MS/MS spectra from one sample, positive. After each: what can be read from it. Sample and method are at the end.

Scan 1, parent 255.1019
strong (>30%): 105.034 [C7H5O+ benzoyl] 209.097 [C15H13O+ (CH2O2 lost)] 212.238
medium (5-30%): 57.071 [C4H9+ (C12H6O3 lost)] 60.045 69.070 [C5H9+ (C11H6O3 lost)] 83.086 97.101 118.972 255.102 [C16H15O3+ precursor]
Interpretation: Best structure, with high confidence: Ketoprofen, CC(C(=O)O)c1cccc(C(=O)c2ccccc2)c1 (C16H14O3, [M+H]+). Class: Benzene and substituted derivatives. Elutes at 7.3 min.
Ranked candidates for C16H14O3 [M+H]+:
Ketoprofen, CC(C(=O)O)c1cccc(C(=O)c2ccccc2)c1 92%
not listed 8%

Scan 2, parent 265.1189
strong (>30%): 130.050 [C5H8NO3+ (piece *C(CCC(N)=O)C(=O)O)] 224.030
medium (5-30%): 84.045 [C4H6NO+ (C9H11NO3 lost)] 91.054 [C7H7+ benzyl/tropylium] 129.066 [C5H9N2O2+ (C8H8O2 lost)] 136.076 [C8H10NO+ (piece *NC(=O)Cc1ccccc1)] 147.077 [C5H11N2O3+ (piece *NC(CCC(N)=O)C(=O)O)]
weak (<5%): 83.061 [C4H7N2+ (C9H10O4 lost)] 101.071 [C4H9N2O+ (C9H8O3 lost)] 225.033
Interpretation: Neutral formula C13H16N2O4 ([M+H]+); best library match Phenylacetylglutamine, SMILES NC(=O)CCC(NC(=O)Cc1ccccc1)C(=O)O. Class: Organic acids and derivatives > Carboxylic acids and derivatives. Elutes at 7.4 min.

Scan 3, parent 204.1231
strong (>30%): 85.029 [C4H5O2+ (C5H13NO2 lost)] 204.123 [C9H18NO4+ precursor]
medium (5-30%): 60.081 [C3H10N+ (C6H8O4 lost)] 136.048 145.050 [C6H9O4+ (C3H9N lost)] 164.071
weak (<5%): 126.055 [C6H8NO2+ (C3H10O2 lost)] 144.103 162.907 187.123
Interpretation: The ion is C9H18NO4+. Elutes at 7.4 min.

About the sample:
Source: Homo sapiens
Instrument: Q Exactive
Preparation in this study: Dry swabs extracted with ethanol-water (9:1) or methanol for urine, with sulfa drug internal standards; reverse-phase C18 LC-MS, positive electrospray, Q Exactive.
Sample: extract: methanol; material: urine; clinical group: healthy; method: C18 positive ESI, Q Exactive
Project: Amerindians UrbanizationGradient
Repository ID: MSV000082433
